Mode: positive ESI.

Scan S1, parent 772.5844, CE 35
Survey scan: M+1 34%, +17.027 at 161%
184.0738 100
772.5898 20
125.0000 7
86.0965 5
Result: Ion C43H83NO8P+, likely [M+H]+ of C43H82NO8P; structure open. (p = 0.99). RT 4.2 min.

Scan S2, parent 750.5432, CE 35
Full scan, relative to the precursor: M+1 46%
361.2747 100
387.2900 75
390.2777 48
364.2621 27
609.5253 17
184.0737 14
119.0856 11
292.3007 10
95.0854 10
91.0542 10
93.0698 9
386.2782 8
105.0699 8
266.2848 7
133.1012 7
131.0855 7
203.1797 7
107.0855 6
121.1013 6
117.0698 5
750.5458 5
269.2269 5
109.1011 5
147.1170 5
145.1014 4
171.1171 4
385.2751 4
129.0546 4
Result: Peaks explained: 390.2777 C20H41NO4P+, 387.2900 C25H39O3+, 361.2747 C23H37O3+. Composition C43H77NO7P+; not identified further. (p = 1.00). RT 4.3 min.

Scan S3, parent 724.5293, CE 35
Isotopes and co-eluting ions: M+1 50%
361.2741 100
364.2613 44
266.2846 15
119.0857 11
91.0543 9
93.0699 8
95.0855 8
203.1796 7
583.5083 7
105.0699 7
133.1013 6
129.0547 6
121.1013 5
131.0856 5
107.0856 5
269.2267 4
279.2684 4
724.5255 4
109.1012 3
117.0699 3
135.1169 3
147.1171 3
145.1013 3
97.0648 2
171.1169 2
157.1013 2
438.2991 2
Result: Main product ions: 364.2613 C18H39NO4P+, 361.2741 C23H37O3+, 266.2846 C18H36N+. Lipid PE O-36:5 (C41H74NO7P, [M+H]+); chains and positions are not fixed. (p = 0.98). RT 4.3 min.

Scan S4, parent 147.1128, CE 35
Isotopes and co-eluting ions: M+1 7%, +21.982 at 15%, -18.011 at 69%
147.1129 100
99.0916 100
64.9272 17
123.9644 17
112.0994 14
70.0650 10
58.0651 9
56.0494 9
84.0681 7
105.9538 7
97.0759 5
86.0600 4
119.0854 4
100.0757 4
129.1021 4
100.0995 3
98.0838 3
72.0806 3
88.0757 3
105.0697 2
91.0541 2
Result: Assigned ions: 99.0916 C5H11N2+, 70.0650 C4H8N+, 58.0651 C3H8N+. Composition C6H15N2O2+; not identified further. (p = 1.00). RT 4.6 min.

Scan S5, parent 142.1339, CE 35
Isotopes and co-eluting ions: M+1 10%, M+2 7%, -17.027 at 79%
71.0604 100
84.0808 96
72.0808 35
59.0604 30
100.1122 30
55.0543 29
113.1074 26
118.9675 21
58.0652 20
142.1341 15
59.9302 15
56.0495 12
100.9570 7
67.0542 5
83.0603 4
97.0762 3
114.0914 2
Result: Main product ions: 84.0808 C5H10N+, 72.0808 C4H10N+, 71.0604 C3H7N2+. Composition C7H16N3+; not identified further. (p = 1.00). RT 4.8 min.

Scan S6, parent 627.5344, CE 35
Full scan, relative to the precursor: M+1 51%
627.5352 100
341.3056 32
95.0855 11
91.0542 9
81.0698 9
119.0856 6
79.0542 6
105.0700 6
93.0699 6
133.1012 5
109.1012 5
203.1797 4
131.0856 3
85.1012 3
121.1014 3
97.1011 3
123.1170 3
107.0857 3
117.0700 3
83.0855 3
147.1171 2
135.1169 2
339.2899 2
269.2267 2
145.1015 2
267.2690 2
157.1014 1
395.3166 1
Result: Fragments: 341.3056 C21H41O3+, 95.0855 C7H11+, 91.0542 C7H7+, 81.0698 C6H9+. Composition C41H71O4+; not identified further. (p = 0.96). RT 4.9 min.

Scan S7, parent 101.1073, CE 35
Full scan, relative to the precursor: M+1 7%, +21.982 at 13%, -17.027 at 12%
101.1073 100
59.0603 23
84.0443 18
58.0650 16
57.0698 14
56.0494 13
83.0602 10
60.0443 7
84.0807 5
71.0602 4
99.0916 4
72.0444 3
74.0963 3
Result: Main product ions: 59.0603 C2H7N2+, 58.0650 C3H8N+. Ion C5H13N2+, likely [M+H]+ of C5H12N2; structure open. (p = 0.99). RT 5.0 min.
Possible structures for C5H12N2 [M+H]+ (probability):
  N-Methylpiperazine, CN1CCNCC1 (0.11)
  1,4-Diazacycloheptane, C1CNCCNC1 (0.08)
  2-methylpiperazine, CC1CNCCN1 (0.04)
  not listed (0.77)

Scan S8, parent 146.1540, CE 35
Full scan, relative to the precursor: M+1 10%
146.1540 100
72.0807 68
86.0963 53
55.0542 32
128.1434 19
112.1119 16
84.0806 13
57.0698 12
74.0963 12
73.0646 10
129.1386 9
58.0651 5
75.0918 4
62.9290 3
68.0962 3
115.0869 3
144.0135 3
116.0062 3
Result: Main product ions: 86.0963 C5H12N+, 72.0807 C4H10N+. Ion C8H20NO+, likely [M+H]+ of C8H19NO; structure open. (p = 0.99). RT 5.0 min.

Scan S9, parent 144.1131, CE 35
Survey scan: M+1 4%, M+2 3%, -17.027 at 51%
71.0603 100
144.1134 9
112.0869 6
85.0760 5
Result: Main product ions: 112.0869 C5H10N3+, 85.0760 C4H9N2+, 71.0603 C3H7N2+. Composition C6H14N3O+; not identified further. (p = 0.98). RT 5.1 min.

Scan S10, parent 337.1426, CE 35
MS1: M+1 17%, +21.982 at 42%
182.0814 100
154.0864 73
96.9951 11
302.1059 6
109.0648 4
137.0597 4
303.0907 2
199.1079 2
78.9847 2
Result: Peaks explained: 302.1059 C13H20NO5S+, 182.0814 C9H12NO3+, 154.0864 C8H12NO2+, 96.9951 CH5O3S+. Ion formula probably C13H25N2O6S+. (p = 0.74). RT 5.1 min.

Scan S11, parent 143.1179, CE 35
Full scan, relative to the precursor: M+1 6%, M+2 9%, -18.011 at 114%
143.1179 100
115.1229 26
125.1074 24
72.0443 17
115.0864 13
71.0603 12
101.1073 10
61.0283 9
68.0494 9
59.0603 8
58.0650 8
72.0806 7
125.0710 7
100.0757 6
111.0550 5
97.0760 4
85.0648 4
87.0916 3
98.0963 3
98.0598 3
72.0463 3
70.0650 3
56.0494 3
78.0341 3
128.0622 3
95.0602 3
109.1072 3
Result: Assigned ions: 125.1074 C7H13N2+, 115.1229 C6H15N2+. Ion C7H15N2O+, likely [M+H]+ of C7H14N2O; structure open. (p = 0.82). RT 5.2 min.

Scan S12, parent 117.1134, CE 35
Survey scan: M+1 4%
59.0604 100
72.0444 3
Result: Composition C4H13N4+; not identified further. (p = 1.00). RT 5.7 min.

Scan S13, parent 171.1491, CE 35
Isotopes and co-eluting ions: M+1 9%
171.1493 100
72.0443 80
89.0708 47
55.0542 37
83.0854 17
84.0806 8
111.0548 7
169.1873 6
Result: Main product ions: 89.0708 C3H9N2O+, 72.0443 C3H6NO+, 55.0542 C4H7+. Ion C9H19N2O+, likely [M+H]+ of C9H18N2O; structure open. (p = 0.88). RT 5.9 min.
Possible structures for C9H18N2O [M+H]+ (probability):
  3-Cyclohexyl-1,1-dimethylurea, CN(C)C(=O)NC1CCCCC1 (0.14)
  not listed (0.86)

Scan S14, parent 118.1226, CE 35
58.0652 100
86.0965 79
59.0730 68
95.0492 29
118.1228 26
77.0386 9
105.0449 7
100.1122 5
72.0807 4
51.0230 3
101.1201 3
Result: Fragment formulas: 100.1122 C6H14N+, 86.0965 C5H12N+, 58.0652 C3H8N+. Composition C6H16NO+; not identified further. (p = 1.00). RT 5.9 min.

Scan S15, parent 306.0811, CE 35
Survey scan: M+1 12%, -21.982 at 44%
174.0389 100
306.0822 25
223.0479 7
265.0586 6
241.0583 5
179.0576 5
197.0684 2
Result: Ion C10H13N5NaO5+, likely [M+Na]+ of C10H13N5O5; structure open. This ion alone may not settle the call. (p = 0.93). RT 6.1 min.

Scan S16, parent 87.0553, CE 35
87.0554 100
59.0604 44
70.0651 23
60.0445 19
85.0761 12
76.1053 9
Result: Fragment formulas: 60.0445 C2H6NO+, 59.0604 C2H7N2+. Ion C3H7N2O+, likely [M+H]+ of C3H6N2O; structure open. (p = 0.92). RT 6.2 min.
Possible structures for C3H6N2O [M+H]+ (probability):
  N-methanimidoyl-N-methylformamide, CN(C=N)C=O (0.29)
  3-aminoazetidin-2-one, NC1CNC1=O (0.07)
  N-(methyliminomethyl)formamide, CN=CNC=O (0.05)
  not listed (0.59)

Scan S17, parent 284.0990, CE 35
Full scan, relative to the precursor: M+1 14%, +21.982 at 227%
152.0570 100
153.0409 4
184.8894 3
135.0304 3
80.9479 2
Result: Ion C10H14N5O5+, likely [M+H]+ of C10H13N5O5; structure open. (p = 0.99). RT 6.2 min.
Possible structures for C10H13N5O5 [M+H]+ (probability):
  Guanosine, Nc1nc2c(ncn2C2OC(CO)C(O)C2O)c(=O)[nH]1 (0.35)
  not listed (0.65)

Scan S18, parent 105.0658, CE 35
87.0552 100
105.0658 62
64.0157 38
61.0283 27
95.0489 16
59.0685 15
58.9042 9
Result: Ion C3H9N2O2+, likely [M+H]+ of C3H8N2O2; structure open. (p = 0.90). RT 6.2 min.
Possible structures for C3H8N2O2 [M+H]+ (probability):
  3-hydrazinylpropanoic acid, NNCCC(=O)O (0.12)
  not listed (0.88)

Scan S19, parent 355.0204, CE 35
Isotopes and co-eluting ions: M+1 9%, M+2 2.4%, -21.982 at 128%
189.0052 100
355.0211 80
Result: Unknown. RT 6.3 min.

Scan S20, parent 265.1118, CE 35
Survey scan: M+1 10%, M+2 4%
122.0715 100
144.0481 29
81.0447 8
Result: Composition C12H17N4OS+; not identified further. (p = 1.00). RT 6.3 min.

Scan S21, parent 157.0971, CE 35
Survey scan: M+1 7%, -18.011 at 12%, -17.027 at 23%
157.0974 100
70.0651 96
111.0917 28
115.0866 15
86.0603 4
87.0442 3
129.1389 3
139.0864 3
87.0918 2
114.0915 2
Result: Peaks explained: 111.0917 C6H11N2+, 70.0651 C4H8N+. Ion C7H13N2O2+, likely [M+H]+ of C7H12N2O2; structure open. (p = 0.88). RT 6.6 min.
Possible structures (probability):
  CC(=O)NC1CCCNC1=O as [M+H]+ (0.26)
  N-(1-formylpyrrolidin-2-yl)acetamide, CC(=O)NC1CCCN1C=O as [M+H]+ (0.05)
  N-Alpha-Acetyl-Ornithine, CC(=O)NC(CCCN)C(=O)O as [M+H-H2O]+ (0.03)
  not listed (0.66)

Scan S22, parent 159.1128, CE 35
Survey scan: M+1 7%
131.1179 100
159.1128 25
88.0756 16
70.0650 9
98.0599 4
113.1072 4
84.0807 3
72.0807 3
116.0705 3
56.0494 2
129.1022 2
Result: Peaks explained: 131.1179 C6H15N2O+, 88.0756 C4H10NO+. Composition C7H15N2O2+; not identified further. Likely class: Diazinanes. (p = 1.00). RT 6.8 min.

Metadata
Species: Homo sapiens
Mass spectrometer: Thermo Orbitrap Fusion Lumos Tribrid
Method: HILIC positive mode
Clinical group: leukemia
Material: pre-infusion CD19 CAR-T cells
Run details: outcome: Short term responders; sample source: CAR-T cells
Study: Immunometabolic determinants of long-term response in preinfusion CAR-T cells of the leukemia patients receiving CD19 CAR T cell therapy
